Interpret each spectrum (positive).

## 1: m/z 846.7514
strong (>30%): 547.4715 [C35H63O4+] 549.4871 [C35H65O4+] 573.4872 [C37H65O4+] 575.5035 [C37H67O4+] 601.5181 [C39H69O4+]
medium (5-30%): 95.0852 [C7H11+] 97.1007 [C7H13+] 109.1009 [C8H13+] 121.1012 [C9H13+] 123.1167 [C9H15+] 135.1166 [C10H15+] 137.1325 [C10H17+] 149.1317 [C11H17+] 211.2052 [C14H27O+] 237.2217 [C16H29O+] 239.2372 [C16H31O+] 263.2366 [C18H31O+] 265.2513 [C18H33O+]
weak (<5%): 96.9485 153.0299 193.7717 210.8471 245.2273 [C18H29+] 313.2735 [C19H37O3+] 322.0139 322.8597 337.2723 342.2764 343.8209 385.3307 577.5292 765.5215
[M+NH4]+ of TG 50:3, C53H96O6 (rule-based lipid annotation). Retention 27.1 min.

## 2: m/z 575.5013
strong (>30%): 95.0853 [C7H11+] 109.1011 [C8H13+] 123.1168 [C9H15+] 575.5033 [C37H67O4+ precursor]
medium (5-30%): 93.0697 [C7H9+] 97.1009 [C7H13+] 107.0854 [C8H11+] 111.1167 [C8H15+] 119.0855 [C9H11+] 121.1011 [C9H13+] 133.1012 [C10H13+] 135.1169 [C10H15+] 137.1326 [C10H17+] 147.1170 [C11H15+] 149.1325 [C11H17+] 151.1481 [C11H19+] 161.1325 [C12H17+] 163.1481 [C12H19+] 175.1482 [C13H19+] 239.2372 [C16H31O+] 245.2266 [C18H29+] 263.2372 [C18H31O+]
weak (<5%): 91.0539 [C7H7+] 96.0887 105.0697 [C8H9+] 110.1044 111.0803 [C7H11O+] 153.1275 [C10H17O+] 165.1637 [C12H21+] 177.1637 [C13H21+] 189.1639 [C14H21+] 221.2267 [C16H29+] 237.2215 [C16H29O+] 264.2407 265.2526 313.2741 [C19H37O3+]
Composition C37H67O4+; not identified further. Class: Glycerolipids. Retention 27.2 min.

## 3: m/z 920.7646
strong (>30%): 91.0539 [C7H7+] 93.0696 [C7H9+] 95.0852 [C7H11+] 105.0697 [C8H9+] 107.0854 [C8H11+] 109.1011 [C8H13+] 119.0855 [C9H11+] 121.1011 [C9H13+] 123.1168 [C9H15+] 131.0855 [C10H11+] 133.1012 [C10H13+] 135.1169 [C10H15+] 145.1012 [C11H13+] 159.1169 [C12H15+] 161.1325 [C12H17+] 573.4874 [C37H65O4+] 574.4910 623.5035 [C41H67O4+] 624.5066 649.5193 [C43H69O4+] 650.5228
medium (5-30%): 117.0698 [C9H9+] 137.1325 [C10H17+] 147.1168 [C11H15+] 149.1324 [C11H17+] 173.1324 [C13H17+] 175.1482 [C13H19+] 201.1640 [C15H21+] 237.2217 [C16H29O+] 263.2370 [C18H31O+] 313.2521 [C22H33O+] 337.2738 [C21H37O3+] 599.5023 [C39H67O4+] 600.5071 625.5170 [C41H69O4+] 903.7428 [C59H99O6+ (loss of NH3)]
[M+NH4]+ of TG 56:8, C59H98O6 (rule-based lipid annotation). Retention 26.5 min.

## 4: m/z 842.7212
strong (>30%): 521.4680 575.4951 577.5113 825.6987 [C53H93O6+ (loss of NH3)]
medium (5-30%): 523.4690 543.4494 545.4493 547.4828 549.4861 [C35H65O4+] 569.4668 571.4832 573.5065 [C34H69O6+] 597.4769 599.4677 [C38H63O5+] 601.5540 [C40H73O3+] 807.7171
weak (<5%): 287.1931 313.2778 339.3775 495.4430 603.5128
Composition C53H96NO6+; not identified further. Class: Glycerolipids. Retention 26.4 min.

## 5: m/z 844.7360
strong (>30%): 547.4726 [C35H63O4+] 573.4865 [C37H65O4+]
medium (5-30%): 95.0847 [C7H11+] 107.0852 [C8H11+] 109.1008 [C8H13+] 121.1013 [C9H13+] 135.1166 [C10H15+] 138.0406 139.1334 149.1320 [C11H17+] 204.1561 237.2211 [C16H29O+] 263.2343 264.1444 [C11H22NO6+] 267.9203 278.1396 [C15H20NO4+] 310.2494 339.7015 342.9770 372.2965 532.7561 723.4118 769.1332
Lipid: TG 50:4 (C53H94O6, [M+NH4]+). Retention 26.5 min.

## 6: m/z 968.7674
strong (>30%): 91.0539 [C7H7+] 95.0852 [C7H11+] 117.0697 [C9H9+] 119.0854 [C9H11+] 131.0855 [C10H11+] 623.5034 [C41H67O4+] 624.5063
medium (5-30%): 93.0696 [C7H9+] 105.0697 [C8H9+] 107.0854 [C8H11+] 109.1010 [C8H13+] 121.1010 [C9H13+] 123.1168 [C9H15+] 129.0699 [C10H9+] 133.1011 [C10H13+] 135.1169 [C10H15+] 143.0854 [C11H11+] 145.1012 [C11H13+] 147.1168 [C11H15+] 157.1011 [C12H13+] 159.1168 [C12H15+] 161.1324 [C12H17+] 169.1011 [C13H13+] 171.1168 [C13H15+] 173.1325 [C13H17+] 183.1167 [C14H15+] 185.1325 [C14H17+] 199.1483 [C15H19+] 201.1638 [C15H21+] 211.1482 [C16H19+] 213.1639 [C16H21+] 239.2368 [C16H31O+] 293.2264 [C22H29+] 311.2368 [C22H31O+] 313.2739 [C19H37O3+] 695.5035 [C47H67O4+]
Lipid: TG 60:12 (C63H98O6, [M+NH4]+). Retention 26.4 min.

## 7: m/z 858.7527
strong (>30%): 561.4862 [C36H65O4+] 599.5024 [C39H67O4+]
medium (5-30%): 95.0851 [C7H11+] 109.1006 [C8H13+] 123.1156 193.9659 230.2672 258.1827 263.2366 [C18H31O+] 406.2504 447.7385 473.0161 528.0738 587.4984 617.2505 846.3306
[M+NH4]+ of TG 51:4, C54H96O6 (rule-based lipid annotation). Retention 26.8 min.

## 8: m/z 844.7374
strong (>30%): 547.4719 [C35H63O4+] 549.4869 [C35H65O4+] 573.4865 [C37H65O4+] 599.5035 [C39H67O4+]
medium (5-30%): 93.0697 [C7H9+] 95.0852 [C7H11+] 97.1007 [C7H13+] 107.0855 [C8H11+] 109.1009 [C8H13+] 121.1009 [C9H13+] 123.1168 [C9H15+] 135.1169 [C10H15+] 137.1329 [C10H17+] 147.1176 [C11H15+] 149.1323 [C11H17+] 161.1317 [C12H17+] 175.1483 [C13H19+] 211.2062 [C14H27O+] 261.2219 [C18H29O+] 263.2368 [C18H31O+] 545.4562 [C35H61O4+] 571.4725 [C37H63O4+] 575.5029 [C37H67O4+]
weak (<5%): 90.9537 119.0860 133.1009 [C10H13+] 151.1481 [C11H19+] 163.1477 221.1825 237.2212 [C16H29O+] 245.2270 311.2585 319.2607 399.7091 512.6952 755.3936
triacylglycerol; TG 50:4; C53H94O6; [M+NH4]+. Retention 26.6 min.

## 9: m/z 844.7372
strong (>30%): 95.0852 [C7H11+] 109.1010 [C8H13+] 313.2738 [C19H37O3+] 523.4719 [C33H63O4+] 545.4561 [C35H61O4+] 551.5034 [C35H67O4+] 571.4724 [C37H63O4+] 577.5184 [C37H69O4+]
medium (5-30%): 91.0539 [C7H7+] 93.0695 [C7H9+] 97.1009 [C7H13+] 105.0696 [C8H9+] 107.0854 [C8H11+] 119.0855 [C9H11+] 121.1011 [C9H13+] 123.1168 [C9H15+] 131.0856 [C10H11+] 133.1012 [C10H13+] 135.1169 [C10H15+] 137.1325 [C10H17+] 147.1168 [C11H15+] 149.1325 [C11H17+] 161.1327 [C12H17+] 203.1795 [C15H23+] 233.1901 [C16H25O+] 239.2370 [C16H31O+] 265.2526 [C18H33O+] 269.2262 [C20H29+] 285.2423 [C17H33O3+] 287.2372 [C20H31O+] 547.4705 [C35H63O4+] 549.4870 [C35H65O4+] 573.4866 [C37H65O4+] 575.5037 [C37H67O4+] 599.5029 [C39H67O4+] 603.5363 [C39H71O4+]
Lipid: TG 50:4 (C53H94O6, [M+NH4]+). Retention 27.0 min.

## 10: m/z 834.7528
strong (>30%): 535.4714 [C34H63O4+] 537.4876 [C34H65O4+] 561.4876 [C36H65O4+] 563.5032 [C36H67O4+] 575.5031 [C37H67O4+]
medium (5-30%): 95.0853 [C7H11+] 97.1010 [C7H13+] 109.1010 [C8H13+] 111.1167 [C8H15+] 121.1012 [C9H13+] 123.1168 [C9H15+] 135.1170 [C10H15+] 137.1325 [C10H17+] 149.1326 [C11H17+] 225.2213 [C15H29O+] 239.2369 [C16H31O+] 263.2372 [C18H31O+] 265.2513 [C18H33O+] 547.4727 [C35H63O4+] 549.4866 [C35H65O4+] 589.5193 [C38H69O4+]
weak (<5%): 93.0697 [C7H9+] 107.0852 125.1320 133.1007 151.1483 161.1322 163.1481 175.1483 207.2091 237.2214 [C16H29O+] 245.2256 299.2589 313.2720 337.2743 577.5205
[M+NH4]+ of TG 49:2, C52H96O6 (rule-based lipid annotation). Retention 27.3 min.

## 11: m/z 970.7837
strong (>30%): 91.0540 [C7H7+] 93.0696 [C7H9+] 95.0853 [C7H11+] 105.0697 [C8H9+] 107.0854 [C8H11+] 109.1011 [C8H13+] 117.0698 [C9H9+] 119.0855 [C9H11+] 121.1011 [C9H13+] 131.0856 [C10H11+] 133.1012 [C10H13+] 135.1169 [C10H15+] 145.1012 [C11H13+] 147.1169 [C11H15+] 159.1169 [C12H15+] 203.1796 [C15H23+] 339.2893 [C21H39O3+] 623.5035 [C41H67O4+] 625.5192 [C41H69O4+] 649.5194 [C43H69O4+]
medium (5-30%): 123.1168 [C9H15+] 129.0699 [C10H9+] 143.0855 [C11H11+] 149.1325 [C11H17+] 157.1012 [C12H13+] 161.1325 [C12H17+] 171.1169 [C13H15+] 173.1325 [C13H17+] 175.1480 [C13H19+] 185.1325 [C14H17+] 199.1483 [C15H19+] 201.1640 [C15H21+] 265.2525 [C18H33O+] 269.2264 [C20H29+] 626.5231 697.5193 [C47H69O4+]
[M+NH4]+ of TG 60:11, C63H100O6 (rule-based lipid annotation). Retention 26.7 min.

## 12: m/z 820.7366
strong (>30%): 521.4567 [C33H61O4+] 523.4721 [C33H63O4+] 547.4722 [C35H63O4+] 575.5034 [C37H67O4+]
medium (5-30%): 95.0853 [C7H11+] 97.1009 [C7H13+] 109.1011 [C8H13+] 111.1168 [C8H15+] 121.1012 [C9H13+] 123.1169 [C9H15+] 135.1169 [C10H15+] 137.1326 [C10H17+] 211.2058 [C14H27O+] 239.2371 [C16H31O+] 263.2371 [C18H31O+] 549.4873 [C35H65O4+] 577.5183 [C37H69O4+]
weak (<5%): 93.0696 107.0854 149.1326 151.1480 163.1483 175.1480 193.1952 237.2214 245.2268 265.2529 285.2420 [C17H33O3+] 313.2742 [C19H37O3+] 603.5341 [C39H71O4+]
Level 3: TG 48:2 | C51H94O6 | [M+NH4]+. Retention 27.1 min.

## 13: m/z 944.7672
strong (>30%): 91.0539 [C7H7+] 93.0695 [C7H9+] 95.0851 [C7H11+] 105.0696 [C8H9+] 107.0853 [C8H11+] 109.1010 [C8H13+] 117.0697 [C9H9+] 119.0854 [C9H11+] 121.1010 [C9H13+] 131.0854 [C10H11+] 133.1011 [C10H13+] 135.1168 [C10H15+] 145.1010 [C11H13+] 147.1168 [C11H15+] 159.1167 [C12H15+] 161.1323 [C12H17+] 173.1323 [C13H17+] 201.1638 [C15H21+] 203.1793 [C15H23+] 339.2891 [C21H39O3+] 599.5031 [C39H67O4+] 623.5031 [C41H67O4+] 625.5182 [C41H69O4+]
medium (5-30%): 123.1168 [C9H15+] 129.0697 [C10H9+] 143.0854 [C11H11+] 149.1324 [C11H17+] 157.1009 [C12H13+] 171.1167 [C13H15+] 175.1480 [C13H19+] 185.1324 [C14H17+] 187.1479 [C14H19+] 265.2523 [C18H33O+] 337.2739 [C21H37O3+] 600.5071 626.5223
triacylglycerol; TG 58:10; C61H98O6; [M+NH4]+. Retention 26.4 min.

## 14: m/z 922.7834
strong (>30%): 575.5182 [C41H67O+] 601.5132 625.4995 649.5319 905.7621 [C59H101O6+ (loss of NH3)]
medium (5-30%): 313.2565 623.5287 [C41H69NO3+•] 651.5339 887.7501 [C59H99O5+ (loss of H2O + NH3)]
weak (<5%): 295.2264 369.2827 576.4350 577.5195 599.5321 627.5425 906.7255
Tentative composition C59H104NO6+. Retention 27.0 min.

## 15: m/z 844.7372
strong (>30%): 95.0853 [C7H11+] 545.4565 [C35H61O4+] 547.4722 [C35H63O4+] 549.4875 [C35H65O4+] 571.4725 [C37H63O4+] 573.4877 [C37H65O4+]
medium (5-30%): 93.0696 [C7H9+] 97.1009 [C7H13+] 107.0854 [C8H11+] 109.1011 [C8H13+] 111.1167 [C8H15+] 121.1012 [C9H13+] 123.1168 [C9H15+] 133.1012 [C10H13+] 135.1169 [C10H15+] 137.1325 [C10H17+] 147.1168 [C11H15+] 149.1324 [C11H17+] 161.1324 [C12H17+] 163.1482 [C12H19+] 177.1637 [C13H21+] 211.2059 [C14H27O+] 219.2108 [C16H27+] 237.2217 [C16H29O+] 239.2373 [C16H31O+] 243.2107 [C18H27+] 261.2214 [C18H29O+] 265.2527 [C18H33O+] 285.2423 [C17H33O3+] 311.2583 [C19H35O3+] 313.2739 [C19H37O3+] 339.2892 [C21H39O3+] 575.5037 [C37H67O4+] 577.5188 [C37H69O4+] 599.5035 [C39H67O4+] 601.5193 [C39H69O4+]
triacylglycerol; TG 50:4; C53H94O6; [M+NH4]+. Retention 26.8 min.

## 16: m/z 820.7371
strong (>30%): 521.4562 [C33H61O4+] 549.4875 [C35H65O4+] 575.5045 [C37H67O4+]
medium (5-30%): 95.0852 [C7H11+] 97.1012 [C7H13+] 111.1168 [C8H15+] 114.9241 121.1008 [C9H13+] 123.1175 [C9H15+] 131.0661 135.1169 [C10H15+] 183.2175 211.2052 [C14H27O+] 216.7733 223.8008 237.2218 [C16H29O+] 265.2549 273.2636 424.6984 466.4180 511.5413 547.4703 [C35H63O4+] 566.1986 577.5149 603.5368 [C39H71O4+] 739.9281
[M+NH4]+ of TG 48:2, C51H94O6 (rule-based lipid annotation). Retention 27.0 min.

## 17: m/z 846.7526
strong (>30%): 551.5036 [C35H67O4+] 573.4875 [C37H65O4+]
medium (5-30%): 93.0696 [C7H9+] 95.0852 [C7H11+] 97.1008 [C7H13+] 107.0854 [C8H11+] 109.1011 [C8H13+] 121.1011 [C9H13+] 123.1168 [C9H15+] 135.1169 [C10H15+] 137.1326 [C10H17+] 149.1324 [C11H17+] 163.1481 [C12H19+] 239.2368 [C16H31O+] 243.2106 [C18H27+] 261.2213 [C18H29O+] 313.2739 [C19H37O3+] 547.4724 [C35H63O4+] 549.4877 [C35H65O4+] 575.5035 [C37H67O4+] 577.5180 [C37H69O4+] 601.5192 [C39H69O4+]
weak (<5%): 111.1167 119.0854 131.0855 133.1011 [C10H13+] 147.1170 [C11H15+] 151.1482 161.1324 [C12H17+] 173.1323 177.1641 237.2216 263.2372 265.2530 339.2890 603.5323
Level 3: TG 50:3 | C53H96O6 | [M+NH4]+. Retention 27.3 min.

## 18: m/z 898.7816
strong (>30%): 599.5029 [C39H67O4+] 601.5184 [C39H69O4+]
medium (5-30%): 95.0851 [C7H11+] 109.1009 [C8H13+] 121.1009 [C9H13+] 123.1167 [C9H15+] 135.1167 [C10H15+] 149.1322 [C11H17+] 263.2368 [C18H31O+] 265.2521 [C18H33O+]
weak (<5%): 93.0695 [C7H9+] 97.1008 [C7H13+] 107.0853 [C8H11+] 111.1165 119.0854 133.1011 137.1322 [C10H17+] 147.1167 151.1478 153.1271 161.1322 163.1482 [C12H19+] 175.1481 [C13H19+] 245.2259 [C18H29+] 247.2422 319.2629 337.2735 [C21H37O3+] 339.2888 [C21H39O3+] 603.5330
triacylglycerol; TG 54:5; C57H100O6; [M+NH4]+. Only the total of carbons and double bonds is known. Retention 27.1 min.

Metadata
Sample origin: Homo sapiens
Preparation in this study: Modified Folch chloroform/methanol extraction of 25 µL plasma; reversed-phase CSH C18 LC with positive ESI on an LTQ Orbitrap Velos; Agilent 6560 IM-QTOF also used.
Run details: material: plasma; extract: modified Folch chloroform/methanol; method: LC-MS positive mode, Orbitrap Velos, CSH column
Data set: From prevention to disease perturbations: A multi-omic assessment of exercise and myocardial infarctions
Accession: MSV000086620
